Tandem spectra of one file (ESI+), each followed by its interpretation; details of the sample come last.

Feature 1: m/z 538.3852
86.0964 3
104.1070 21 C5H14NO+
124.9991 5 C2H6O4P+
184.0736 100 C5H15NO4P+
185.0761 8
258.1091 3
355.3189 4
520.3774 3
538.3834 15 C27H57NO7P+ (precursor)
Result: Fragments are those of a lysophosphatidylcholine. Mass fits LPC 19:0, C27H56NO7P, as [M+H]+. It comes off at 4.6 min.

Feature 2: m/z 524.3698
104.1078 23 C5H14NO+
125.0003 14 C2H6O4P+
149.0835 5
177.1116 7
184.0731 100 C5H15NO4P+
185.0778 7
198.2180 6
237.1438 5
248.9715 6
270.2824 6
339.2959 6
342.3031 10
366.1559 5
465.2285 11
506.3596 7 C26H53NO6P+ (loss of H2O)
507.3708 6
522.2401 6
524.3658 6 C26H55NO7P+ (precursor)
Result: [M+H]+ of LPC 18:0, C26H54NO7P (rule-based lipid annotation). It comes off at 4.9 min.

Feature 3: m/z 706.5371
65.9177 7
124.9985 16
153.0803 8
159.0688 7
169.0868 8
177.1246 7
179.1445 7
184.0734 100 C5H15NO4P+
184.8874 9
185.0770 21
200.9551 7
230.0189 8
292.2021 10 C14H31NO3P+
296.8671 9
317.2109 8 C20H29O3+
351.0938 7
433.1394 8
525.3475 9
Result: phosphatidylcholine; PC 30:0; C38H76NO8P; [M+H]+. It comes off at 5.1 min.

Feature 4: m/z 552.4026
86.0963 7 C5H12N+
104.1057 34
124.9983 16
126.0102 8
130.0820 7
139.0743 7 C8H11O2+
184.0096 7
184.0740 100 C5H15NO4P+
184.1177 9
185.0796 12
186.0755 8
209.1907 7 C14H25O+
258.1136 12
306.8802 7
474.8595 7
492.2610 7
534.3879 13 C28H57NO6P+ (loss of H2O)
552.4050 26 C28H59NO7P+ (precursor)
Result: lysophosphatidylcholine; LPC 20:0; C28H58NO7P; [M+H]+. It comes off at 5.2 min.

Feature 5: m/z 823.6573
146.9805 35
148.0048 10
184.0707 18
241.0729 6
305.9773 6
421.0819 6
423.3223 86 C27H44NaO2+
423.4020 6
424.3286 34
425.3334 15
441.0595 6
441.3325 100 C27H46NaO3+
442.3387 25
443.3359 7
464.3399 7
636.5812 6
754.5405 7
764.5928 7
Result: The ion is C54H88NaO4+. It comes off at 5.8 min.

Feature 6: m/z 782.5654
146.9821 90 C2H5NaO4P+
164.9929 8 C2H7NaO5P+
184.0739 100
185.0763 5
381.2976 6
467.2570 5
575.4988 5 C35H68NaO4+
577.5166 18
578.5226 8
597.4850 12
598.4830 7
599.4998 34
600.5045 15
721.4807 7
723.4908 23 C39H73NaO8P+ (loss of C3H9N)
724.4945 15
780.5526 10
782.5651 33 C42H82NNaO8P+ (precursor)
Result: The ion is C42H82NNaO8P+. Likely class: Glycerophospholipids. It comes off at 6.2 min.

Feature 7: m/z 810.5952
87.1016 3
93.0708 2
125.0011 4
146.9826 15
184.0746 100 C12H10NO+
185.0776 10
528.3566 3
603.5328 4
606.5490 3
623.5040 3
625.5171 4
626.5209 5
627.5338 6 C41H71O4+ (loss of C5H14NO4P)
749.5154 3
750.5098 3
751.5278 3
808.5823 6
810.5963 4 C46H85NO8P+ (precursor)
Result: Likely formula C46H84NO8P ([M+H]+, ion C46H85NO8P+). Likely class: Glycerophospholipids. It comes off at 6.4 min.

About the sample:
Source: Mus musculus
Mass spectrometer: impact
Sample: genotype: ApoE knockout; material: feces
Data set: ApoE-Knockout Mice Hypoxia Antibiotics
